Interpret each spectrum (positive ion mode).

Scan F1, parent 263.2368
57.0703 177 C4H9+
67.0545 377 C5H7+ loss of C13H24O
69.0702 157 C5H9+ loss of C13H22O
79.0544 174 C6H7+ loss of C12H24O
81.0700 598 C6H9+ loss of C12H22O
83.0856 145 C6H11+ loss of C12H20O
93.0698 347 C7H9+ loss of C11H22O
95.0855 589 C7H11+ loss of C11H20O
105.0699 144 C8H9+ loss of C10H22O
107.0855 270 C8H11+ loss of C10H20O
109.1011 388 C8H13+ loss of C10H18O
119.0855 203 C9H11+ loss of C9H20O
121.1010 420
123.1167 216 C9H15+ loss of C9H16O
133.1010 312 C10H13+ loss of C8H18O
135.1167 324 C10H15+ loss of C8H16O
147.1166 257 C11H15+ loss of C7H16O
149.1323 225 C11H17+ loss of C7H14O
161.1322 223 C12H17+ loss of C6H14O
175.1483 163 C13H19+ loss of C5H12O
245.2263 580 C18H29+ loss of H2O
263.2367 999 C18H31O+ (precursor)
Result: Ion formula C18H31O+; adduct and structure open. Likely class: Fatty Acyls. RT 425 s.

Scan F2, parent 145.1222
55.0547 537 C4H7+ loss of C4H10O2
62.9295 140
73.0651 999 C4H9O+ loss of C4H8O
103.9556 72
117.0699 175
121.9661 740
Result: Ion formula C8H17O2+; adduct and structure open. RT 443 s.

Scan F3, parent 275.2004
67.0546 141 C5H7+
79.0544 129 C6H7+ loss of C12H20O2
81.0701 192 C6H9+ loss of C12H18O2
91.0541 217 C7H7+ loss of C11H20O2
93.0698 157 C7H9+ loss of C11H18O2
95.0854 143 C7H11+ loss of C11H16O2
105.0697 149 C8H9+ loss of C10H18O2
107.0490 81 C7H7O+ loss of C11H20O
107.0854 102 C8H11+ loss of C10H16O2
117.0700 103 C9H9+ loss of C9H18O2
119.0854 243 C9H11+ loss of C9H16O2
121.1011 132
131.0855 159 C10H11+ loss of C8H16O2
133.1010 319 C10H13+ loss of C8H14O2
135.0800 96 C9H11O+ loss of C9H16O
135.1163 80 C10H15+ loss of C8H12O2
145.1011 121 C11H13+ loss of C7H14O2
147.1168 163 C11H15+ loss of C7H12O2
149.0959 92 C10H13O+ loss of C8H14O
159.1167 92 C12H15+ loss of C6H12O2
257.1898 132 C18H25O+ loss of H2O
275.2005 999 C18H27O2+ (precursor)
Result: Ion formula C18H27O2+; adduct and structure open. Likely class: Fatty Acyls. RT 423 s.

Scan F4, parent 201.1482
59.0496 45 C3H7O+ loss of C8H14O2
67.0545 581 C5H7+ loss of C6H14O3
81.0700 64 C6H9+ loss of C5H12O3
83.0856 61 C6H11+ loss of C5H10O3
95.0854 67 C7H11+ loss of C4H10O3
98.9841 62
109.1011 999 C8H13+ loss of C3H8O3
119.0855 75 C9H11+ loss of C2H10O3
137.0960 50 C9H13O+ loss of C2H8O2
155.1065 85 C9H15O2+ loss of C2H6O
173.1171 248 C9H17O3+ loss of C2H4
Result: C11H21O3+; most likely C11H20O3 as [M+H]+. No structure assigned. Likely class: Fatty Acyls. RT 415 s.
Structure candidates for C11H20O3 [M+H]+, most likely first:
- 14% Ethyl 9-oxononanoate, CCOC(=O)CCCCCCCC=O
- 86% other

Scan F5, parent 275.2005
55.0547 112 C4H7+
67.0545 104 C5H7+
81.0700 180 C6H9+ loss of C12H18O2
91.0542 120 C7H7+ loss of C11H20O2
93.0700 163 C7H9+ loss of C11H18O2
95.0854 183 C7H11+ loss of C11H16O2
105.0701 130 C8H9+ loss of C10H18O2
107.0856 124 C8H11+ loss of C10H16O2
109.1013 101 C8H13+ loss of C10H14O2
119.0856 205 C9H11+ loss of C9H16O2
121.1013 119
123.0805 101 C8H11O+ loss of C10H16O
125.0962 152 C8H13O+ loss of C10H14O
131.0856 116 C10H11+ loss of C8H16O2
133.1010 200 C10H13+ loss of C8H14O2
137.0961 99 C9H13O+ loss of C9H14O
145.1008 133 C11H13+ loss of C7H14O2
147.1167 132 C11H15+ loss of C7H12O2
159.1169 109 C12H15+ loss of C6H12O2
177.1278 113 C12H17O+ loss of C6H10O
257.1898 165 C18H25O+ loss of H2O
275.2005 999 C18H27O2+ (precursor)
Result: Ion formula C18H27O2+; adduct and structure open. Likely class: Fatty Acyls. RT 450 s.

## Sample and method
Source given for the study: environmental samples
Mass spectrometer: Q Exactive
Preparation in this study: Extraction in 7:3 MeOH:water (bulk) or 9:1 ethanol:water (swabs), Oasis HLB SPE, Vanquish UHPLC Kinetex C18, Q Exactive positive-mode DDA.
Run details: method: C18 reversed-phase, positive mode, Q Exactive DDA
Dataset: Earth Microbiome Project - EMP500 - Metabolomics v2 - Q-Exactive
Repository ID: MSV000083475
